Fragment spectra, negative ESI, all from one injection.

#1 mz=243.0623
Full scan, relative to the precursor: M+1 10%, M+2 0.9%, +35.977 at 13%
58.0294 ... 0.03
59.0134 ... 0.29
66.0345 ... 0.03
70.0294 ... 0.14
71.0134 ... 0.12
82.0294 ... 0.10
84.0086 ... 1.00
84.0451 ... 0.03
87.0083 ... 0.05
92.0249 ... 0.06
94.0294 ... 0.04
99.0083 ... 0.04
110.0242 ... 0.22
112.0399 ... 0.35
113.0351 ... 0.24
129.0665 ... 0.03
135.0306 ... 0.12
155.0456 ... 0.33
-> Composition C9H11N2O6-; not identified further. Likely class: Organooxygen compounds. (p = 1.00). Retention 4.2 min. CE 35.
Assigned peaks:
- 155.0456: C6H7N2O3-
- 113.0351: C4H5N2O2-
- 112.0399: C5H6NO2-
- 110.0242: C5H4NO2-
- 99.0083: C4H3O3-
- 94.0294: C5H4NO-
- 87.0083: C3H3O3-
- 84.0086: C3H2NO2-
- 82.0294: C4H4NO-
- 71.0134: C3H3O2-
- 70.0294: C3H4NO-
- 59.0134: C2H3O2-

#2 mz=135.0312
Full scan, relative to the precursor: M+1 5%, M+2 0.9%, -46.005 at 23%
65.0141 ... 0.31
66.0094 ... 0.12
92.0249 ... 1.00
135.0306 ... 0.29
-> Composition C5H3N4O-; not identified further. Likely class: Imidazopyrimidines. (p = 1.00). Retention 4.2 min. CE 35.
Assigned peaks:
- 135.0306: C5H3N4O- (precursor)
- 92.0249: C4H2N3-
- 65.0141: C3HN2-

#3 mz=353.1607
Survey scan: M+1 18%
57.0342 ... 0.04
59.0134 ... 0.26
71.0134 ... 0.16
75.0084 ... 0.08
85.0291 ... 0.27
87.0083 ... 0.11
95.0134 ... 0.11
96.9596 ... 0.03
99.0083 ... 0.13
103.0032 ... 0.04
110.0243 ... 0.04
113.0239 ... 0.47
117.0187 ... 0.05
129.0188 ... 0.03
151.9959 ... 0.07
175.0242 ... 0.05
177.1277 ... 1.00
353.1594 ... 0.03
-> Likely formula C18H26O7 ([M-H]-, ion C18H25O7-). Likely class: Organooxygen compounds. (p = 0.98). Retention 4.3 min. CE 35.
Assigned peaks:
- 353.1594: C18H25O7- (precursor)
- 177.1277: C12H17O-
- 175.0242: C6H7O6-
- 117.0187: C4H5O4-
- 113.0239: C5H5O3-
- 99.0083: C4H3O3-
- 95.0134: C5H3O2-
- 87.0083: C3H3O3-
- 85.0291: C4H5O2-
- 75.0084: C2H3O3-
- 71.0134: C3H3O2-
- 59.0134: C2H3O2-
- 57.0342: C3H5O-
Candidates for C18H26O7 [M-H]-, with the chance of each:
- Propofol .beta.-Glucuronide, CC(C)c1cccc(C(C)C)c1OC1OC(C(=O)O)C(O)C(O)C1O: 0.50
- CCCCCCc1ccc(OC2OC(C(=O)O)C(O)C(O)C2O)cc1 (in silico): 0.03
- none of these: 0.47

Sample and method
Organism: Homo sapiens
Mass spectrometer: Thermo Orbitrap Fusion Lumos Tribrid
This injection: material: bone marrow serum; method: HILIC negative; time: day 28 after CAR T infusion; clinical group: leukemia, short-term responder to CD19 CAR T therapy; treatment: CD19 CAR T cell therapy; outcome: Short term responders
Data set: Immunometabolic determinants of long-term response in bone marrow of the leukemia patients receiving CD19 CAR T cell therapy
